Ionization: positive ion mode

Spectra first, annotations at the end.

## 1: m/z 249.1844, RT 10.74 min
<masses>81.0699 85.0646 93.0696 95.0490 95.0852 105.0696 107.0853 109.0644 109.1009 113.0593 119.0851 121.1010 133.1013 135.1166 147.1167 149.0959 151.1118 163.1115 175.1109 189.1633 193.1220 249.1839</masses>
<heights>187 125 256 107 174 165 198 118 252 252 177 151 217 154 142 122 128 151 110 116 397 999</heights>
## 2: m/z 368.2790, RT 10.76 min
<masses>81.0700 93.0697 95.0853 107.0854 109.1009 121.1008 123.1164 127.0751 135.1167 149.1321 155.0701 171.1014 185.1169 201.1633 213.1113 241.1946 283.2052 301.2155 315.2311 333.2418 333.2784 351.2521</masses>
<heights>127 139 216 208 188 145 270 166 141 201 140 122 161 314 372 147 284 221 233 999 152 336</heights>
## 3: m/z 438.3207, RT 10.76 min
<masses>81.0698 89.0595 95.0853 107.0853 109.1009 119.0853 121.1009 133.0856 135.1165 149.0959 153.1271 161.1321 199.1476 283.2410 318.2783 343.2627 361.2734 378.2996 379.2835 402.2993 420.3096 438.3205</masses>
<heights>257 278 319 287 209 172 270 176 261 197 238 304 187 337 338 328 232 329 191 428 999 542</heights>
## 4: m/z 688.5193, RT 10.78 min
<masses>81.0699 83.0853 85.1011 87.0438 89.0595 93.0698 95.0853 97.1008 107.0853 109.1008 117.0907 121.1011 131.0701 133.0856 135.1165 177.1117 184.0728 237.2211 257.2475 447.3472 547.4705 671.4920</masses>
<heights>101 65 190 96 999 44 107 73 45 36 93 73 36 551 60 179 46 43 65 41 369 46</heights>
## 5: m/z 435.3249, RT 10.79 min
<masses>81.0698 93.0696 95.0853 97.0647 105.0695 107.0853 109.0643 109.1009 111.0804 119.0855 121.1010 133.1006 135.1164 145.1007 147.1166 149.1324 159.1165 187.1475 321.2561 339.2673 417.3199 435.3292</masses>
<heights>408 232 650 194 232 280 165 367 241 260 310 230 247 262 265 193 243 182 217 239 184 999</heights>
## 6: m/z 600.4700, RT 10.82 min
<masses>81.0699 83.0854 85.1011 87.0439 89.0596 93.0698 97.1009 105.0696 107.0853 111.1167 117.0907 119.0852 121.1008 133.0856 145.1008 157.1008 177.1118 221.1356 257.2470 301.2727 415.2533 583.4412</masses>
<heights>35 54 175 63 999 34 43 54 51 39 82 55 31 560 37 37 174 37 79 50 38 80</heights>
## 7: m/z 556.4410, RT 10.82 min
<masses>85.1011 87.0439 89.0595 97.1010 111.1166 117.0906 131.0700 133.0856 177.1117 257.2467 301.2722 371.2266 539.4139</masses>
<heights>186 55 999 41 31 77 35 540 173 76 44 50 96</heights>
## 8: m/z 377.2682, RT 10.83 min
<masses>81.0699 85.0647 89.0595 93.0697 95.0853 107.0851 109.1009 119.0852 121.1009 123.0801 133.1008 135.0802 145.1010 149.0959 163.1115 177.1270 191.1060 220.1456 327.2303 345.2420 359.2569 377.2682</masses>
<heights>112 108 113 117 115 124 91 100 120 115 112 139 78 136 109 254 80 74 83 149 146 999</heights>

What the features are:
1 (249.1844): Ion formula C16H25O2+; adduct and structure open.
2 (368.2790): Fragments: 333.2418 C21H33O3+, 213.1113 C11H17O4+. Ion C21H38NO4+, likely [M+NH4]+ of C21H34O4; structure open. Likely class: Prenol lipids.
3 (438.3207): Ion formula C25H44NO5+; adduct and structure open.
4 (688.5193): Assigned ions: 89.0595 C4H9O2+, 85.1011 C6H13+. Ion C34H74NO12+, likely [M+NH4]+ of C34H70O12; structure open. Likely class: Organooxygen compounds.
Structure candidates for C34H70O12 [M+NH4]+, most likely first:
  50% CCCCCCCCCCCCOCCOCCOCCOCCOCCOCCOCCOCCOCCOCCOCCO
  50% other
5 (435.3249): Unknown.
6 (600.4700): Assigned ions: 177.1118 C8H17O4+, 89.0596 C4H9O2+, 85.1011 C6H13+. Level 3: C30H62O10 | [M+NH4]+ | Polidocanol or isomer | CCCCCCCCCCCCOCCOCCOCCOCCOCCOCCOCCOCCOCCO Chain isomers are possible.
7 (556.4410): Level 3: related to the [M+NH4]+ ion of Polidocanol, CCCCCCCCCCCCOCCOCCOCCOCCOCCOCCOCCOCCOCCO, with -C2H4O (-44.0262 Da). Formula C28H58O9, [M+NH4]+. The link is tentative.
8 (377.2682): Fragment formulas: 359.2569 C23H35O3+, 345.2420 C22H33O3+, 177.1270 C12H17O+, 149.0959 C10H13O+, 135.0802 C9H11O+, 107.0851 C8H11+. Ion formula C23H37O4+; adduct and structure open.
